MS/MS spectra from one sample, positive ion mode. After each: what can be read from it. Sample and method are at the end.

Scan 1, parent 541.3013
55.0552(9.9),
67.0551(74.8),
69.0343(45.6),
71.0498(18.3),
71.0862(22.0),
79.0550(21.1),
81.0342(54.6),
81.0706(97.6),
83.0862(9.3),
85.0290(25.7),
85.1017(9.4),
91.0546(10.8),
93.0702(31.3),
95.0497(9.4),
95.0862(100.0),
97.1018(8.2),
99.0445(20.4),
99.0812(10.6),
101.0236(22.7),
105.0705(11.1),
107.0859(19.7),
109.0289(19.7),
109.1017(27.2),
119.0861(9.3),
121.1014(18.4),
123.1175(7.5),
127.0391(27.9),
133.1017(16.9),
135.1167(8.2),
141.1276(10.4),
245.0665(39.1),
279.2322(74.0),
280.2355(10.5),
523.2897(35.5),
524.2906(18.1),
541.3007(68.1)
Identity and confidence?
The ion is C28H45O10+. Confidence 0.98. It comes off at 1108 s.
Peak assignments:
55.0552 C4H7+
67.0551 C5H7+
69.0343 C4H5O+
71.0498 C4H7O+
71.0862 C5H11+
79.0550 C6H7+
81.0342 C5H5O+
81.0706 C6H9+
83.0862 C6H11+
85.0290 C4H5O2+
85.1017 C6H13+
91.0546 C7H7+
93.0702 C7H9+
95.0497 C6H7O+
95.0862 C7H11+
97.1018 C7H13+
99.0445 C5H7O2+
99.0812 C6H11O+
101.0236 C4H5O3+
105.0705 C8H9+
107.0859 C8H11+
109.0289 C6H5O2+
109.1017 C8H13+
119.0861 C9H11+
121.1014 C9H13+
123.1175 C9H15+
127.0391 C6H7O3+
133.1017 C10H13+
135.1167 C10H15+
141.1276 C9H17O+
245.0665 C10H13O7+
541.3007 C28H45O10+ (precursor)

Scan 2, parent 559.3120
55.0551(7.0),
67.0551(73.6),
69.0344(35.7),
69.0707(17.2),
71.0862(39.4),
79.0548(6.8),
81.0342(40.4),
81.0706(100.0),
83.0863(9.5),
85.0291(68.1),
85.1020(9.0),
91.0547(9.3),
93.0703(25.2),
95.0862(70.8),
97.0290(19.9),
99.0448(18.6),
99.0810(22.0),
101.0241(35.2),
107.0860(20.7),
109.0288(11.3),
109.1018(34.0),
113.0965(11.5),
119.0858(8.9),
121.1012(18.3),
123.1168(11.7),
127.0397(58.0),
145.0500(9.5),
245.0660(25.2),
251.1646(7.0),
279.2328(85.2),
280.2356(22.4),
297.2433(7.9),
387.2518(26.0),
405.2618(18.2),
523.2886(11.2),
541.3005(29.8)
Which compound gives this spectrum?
The ion is C28H47O11+. Confidence 0.96. It comes off at 1108 s.
Peak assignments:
55.0551 C4H7+
67.0551 C5H7+
69.0344 C4H5O+
69.0707 C5H9+
71.0862 C5H11+
79.0548 C6H7+
81.0342 C5H5O+
81.0706 C6H9+
83.0863 C6H11+
85.0291 C4H5O2+
85.1020 C6H13+
91.0547 C7H7+
93.0703 C7H9+
95.0862 C7H11+
97.0290 C5H5O2+
99.0448 C5H7O2+
99.0810 C6H11O+
101.0241 C4H5O3+
107.0860 C8H11+
109.0288 C6H5O2+
109.1018 C8H13+
113.0965 C7H13O+
119.0858 C9H11+
121.1012 C9H13+
123.1168 C9H15+
127.0397 C6H7O3+
145.0500 C6H9O4+
245.0660 C10H13O7+
251.1646 C15H23O3+
279.2328 C18H31O2+
297.2433 C18H33O3+

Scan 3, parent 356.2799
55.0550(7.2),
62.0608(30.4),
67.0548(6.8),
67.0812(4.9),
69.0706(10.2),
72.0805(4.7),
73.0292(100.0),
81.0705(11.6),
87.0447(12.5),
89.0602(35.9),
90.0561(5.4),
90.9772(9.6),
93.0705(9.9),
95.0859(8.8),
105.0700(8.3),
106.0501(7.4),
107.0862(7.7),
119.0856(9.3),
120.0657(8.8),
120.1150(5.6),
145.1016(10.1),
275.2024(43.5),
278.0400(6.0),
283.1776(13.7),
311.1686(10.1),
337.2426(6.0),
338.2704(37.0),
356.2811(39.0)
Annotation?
The ion is C20H38NO4+. Confidence 0.99. It comes off at 1111 s.
Peak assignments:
55.0550 C4H7+
62.0608 C2H8NO+
67.0548 C5H7+
69.0706 C5H9+
72.0805 C4H10N+
73.0292 C3H5O2+
81.0705 C6H9+
87.0447 C4H7O2+
90.0561 C3H8NO2+
93.0705 C7H9+
95.0859 C7H11+
105.0700 C8H9+
106.0501 C3H8NO3+
107.0862 C8H11+
119.0856 C9H11+
120.0657 C4H10NO3+
145.1016 C11H13+
275.2024 C18H27O2+ (C2H11NO2 lost)
338.2704 C20H36NO3+ (H2O lost)
356.2811 C20H38NO4+ (precursor)

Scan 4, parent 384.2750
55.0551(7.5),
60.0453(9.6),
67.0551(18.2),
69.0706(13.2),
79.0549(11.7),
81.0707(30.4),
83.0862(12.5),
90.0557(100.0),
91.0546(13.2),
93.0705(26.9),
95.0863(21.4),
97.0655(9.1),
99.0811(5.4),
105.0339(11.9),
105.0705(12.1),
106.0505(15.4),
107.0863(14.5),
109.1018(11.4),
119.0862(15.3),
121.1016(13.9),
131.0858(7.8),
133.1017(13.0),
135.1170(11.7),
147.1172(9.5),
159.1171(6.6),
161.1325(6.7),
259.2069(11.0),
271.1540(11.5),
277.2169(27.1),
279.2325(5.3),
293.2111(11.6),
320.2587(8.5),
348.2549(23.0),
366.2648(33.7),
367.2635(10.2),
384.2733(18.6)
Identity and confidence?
Ion C21H38NO5+, likely [M+H]+ of C21H37NO5; structure open. Confidence 0.86. It comes off at 1116 s.
Peak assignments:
55.0551 C4H7+
60.0453 C2H6NO+
67.0551 C5H7+
69.0706 C5H9+
79.0549 C6H7+
81.0707 C6H9+
83.0862 C6H11+
90.0557 C3H8NO2+
91.0546 C7H7+
93.0705 C7H9+
95.0863 C7H11+
97.0655 C6H9O+
99.0811 C6H11O+
105.0339 C7H5O+
105.0705 C8H9+
106.0505 C3H8NO3+
107.0863 C8H11+
109.1018 C8H13+
119.0862 C9H11+
121.1016 C9H13+
131.0858 C10H11+
133.1017 C10H13+
135.1170 C10H15+
147.1172 C11H15+
159.1171 C12H15+
161.1325 C12H17+
259.2069 C18H27O+
277.2169 C18H29O2+
279.2325 C18H31O2+
348.2549 C21H34NO3+ (2 H2O lost)
366.2648 C21H36NO4+ (H2O lost)
384.2733 C21H38NO5+ (precursor)

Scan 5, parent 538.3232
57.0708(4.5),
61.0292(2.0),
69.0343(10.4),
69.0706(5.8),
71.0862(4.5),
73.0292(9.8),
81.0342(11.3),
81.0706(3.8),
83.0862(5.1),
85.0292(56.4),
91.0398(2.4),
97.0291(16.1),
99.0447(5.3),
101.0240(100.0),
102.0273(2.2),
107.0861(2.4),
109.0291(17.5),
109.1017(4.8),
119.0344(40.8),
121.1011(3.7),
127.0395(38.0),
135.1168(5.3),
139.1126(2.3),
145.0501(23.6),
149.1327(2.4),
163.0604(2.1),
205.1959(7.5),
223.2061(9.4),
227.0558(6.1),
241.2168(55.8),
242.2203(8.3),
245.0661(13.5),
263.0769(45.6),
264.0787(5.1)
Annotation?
Ion C25H48NO11+, likely [M+NH4]+ of C25H44O11; structure open. Confidence 0.99. It comes off at 1118 s.
Peak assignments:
57.0708 C4H9+
69.0343 C4H5O+
69.0706 C5H9+
71.0862 C5H11+
73.0292 C3H5O2+
81.0342 C5H5O+
83.0862 C6H11+
85.0292 C4H5O2+
97.0291 C5H5O2+
99.0447 C5H7O2+
101.0240 C4H5O3+
109.0291 C6H5O2+
109.1017 C8H13+
119.0344 C4H7O4+
127.0395 C6H7O3+
135.1168 C10H15+
145.0501 C6H9O4+
205.1959 C15H25+
223.2061 C15H27O+
227.0558 C10H11O6+
241.2168 C15H29O2+
245.0661 C10H13O7+
263.0769 C10H15O8+

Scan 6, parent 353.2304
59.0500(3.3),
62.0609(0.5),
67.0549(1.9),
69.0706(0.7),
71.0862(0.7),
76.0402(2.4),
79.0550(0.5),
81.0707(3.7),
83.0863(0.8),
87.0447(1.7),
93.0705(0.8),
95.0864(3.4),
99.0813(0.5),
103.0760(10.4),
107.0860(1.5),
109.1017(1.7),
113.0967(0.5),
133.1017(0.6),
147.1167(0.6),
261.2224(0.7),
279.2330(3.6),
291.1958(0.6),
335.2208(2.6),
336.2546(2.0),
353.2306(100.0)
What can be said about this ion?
Ion C18H34NaO5+, likely [M+Na]+ of C18H34O5; structure open. Confidence 0.95. It comes off at 1134 s.
Peak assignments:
59.0500 C3H7O+
67.0549 C5H7+
69.0706 C5H9+
71.0862 C5H11+
79.0550 C6H7+
81.0707 C6H9+
83.0863 C6H11+
87.0447 C4H7O2+
93.0705 C7H9+
95.0864 C7H11+
99.0813 C6H11O+
103.0760 C5H11O2+
107.0860 C8H11+
109.1017 C8H13+
113.0967 C7H13O+
133.1017 C10H13+
147.1167 C11H15+
261.2224 C18H29O+ (H5NaO4 lost)
279.2330 C18H31O2+ (H3NaO3 lost)
335.2208 C18H32NaO4+ (H2O lost)
353.2306 C18H34NaO5+ (precursor)

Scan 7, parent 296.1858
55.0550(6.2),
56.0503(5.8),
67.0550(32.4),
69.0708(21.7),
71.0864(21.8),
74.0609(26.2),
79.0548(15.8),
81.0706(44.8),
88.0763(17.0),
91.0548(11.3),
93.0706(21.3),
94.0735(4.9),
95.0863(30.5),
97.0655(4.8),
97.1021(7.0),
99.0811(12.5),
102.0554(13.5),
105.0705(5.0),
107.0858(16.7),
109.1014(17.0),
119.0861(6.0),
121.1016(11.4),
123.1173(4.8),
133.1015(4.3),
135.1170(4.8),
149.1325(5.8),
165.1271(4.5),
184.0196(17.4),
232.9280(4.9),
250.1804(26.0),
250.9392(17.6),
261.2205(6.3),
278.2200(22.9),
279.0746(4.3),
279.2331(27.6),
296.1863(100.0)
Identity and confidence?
The ion is C16H26NO4+. Confidence 0.97. It comes off at 1138 s.
Peak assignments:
55.0550 C4H7+
56.0503 C3H6N+
67.0550 C5H7+
69.0708 C5H9+
71.0864 C5H11+
74.0609 C3H8NO+
79.0548 C6H7+
81.0706 C6H9+
88.0763 C4H10NO+
91.0548 C7H7+
93.0706 C7H9+
95.0863 C7H11+
97.0655 C6H9O+
97.1021 C7H13+
99.0811 C6H11O+
102.0554 C4H8NO2+
105.0705 C8H9+
107.0858 C8H11+
109.1014 C8H13+
119.0861 C9H11+
121.1016 C9H13+
123.1173 C9H15+
133.1015 C10H13+
135.1170 C10H15+
149.1325 C11H17+
250.1804 C15H24NO2+ (CH2O2 lost)
296.1863 C16H26NO4+ (precursor)

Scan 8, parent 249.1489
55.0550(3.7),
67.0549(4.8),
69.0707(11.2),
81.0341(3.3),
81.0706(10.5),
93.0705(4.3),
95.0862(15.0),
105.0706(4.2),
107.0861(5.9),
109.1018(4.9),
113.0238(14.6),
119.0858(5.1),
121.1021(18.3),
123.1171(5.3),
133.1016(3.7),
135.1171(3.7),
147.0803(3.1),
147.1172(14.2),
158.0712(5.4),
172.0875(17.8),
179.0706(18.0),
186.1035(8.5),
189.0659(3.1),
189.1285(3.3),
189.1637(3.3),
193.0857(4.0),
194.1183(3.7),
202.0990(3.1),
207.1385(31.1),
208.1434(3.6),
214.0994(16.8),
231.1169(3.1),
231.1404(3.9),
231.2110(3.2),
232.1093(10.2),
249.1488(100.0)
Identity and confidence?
The ion is C15H21O3+. Confidence 1.00. It comes off at 1142 s.
Peak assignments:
55.0550 C4H7+
67.0549 C5H7+
69.0707 C5H9+
81.0341 C5H5O+
81.0706 C6H9+
93.0705 C7H9+
95.0862 C7H11+
105.0706 C8H9+
107.0861 C8H11+
109.1018 C8H13+
113.0238 C5H5O3+
119.0858 C9H11+
121.1021 C9H13+
123.1171 C9H15+
133.1016 C10H13+
135.1171 C10H15+
147.0803 C10H11O+
147.1172 C11H15+
179.0706 C10H11O3+ (C5H10 lost)
189.1285 C13H17O+ (C2H4O2 lost)
207.1385 C13H19O2+ (C2H2O lost)
249.1488 C15H21O3+ (precursor)

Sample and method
Organism or sample type: Cyrtopodium glutiniferum
Mass spectrometer: Q Exactive Plus
Preparation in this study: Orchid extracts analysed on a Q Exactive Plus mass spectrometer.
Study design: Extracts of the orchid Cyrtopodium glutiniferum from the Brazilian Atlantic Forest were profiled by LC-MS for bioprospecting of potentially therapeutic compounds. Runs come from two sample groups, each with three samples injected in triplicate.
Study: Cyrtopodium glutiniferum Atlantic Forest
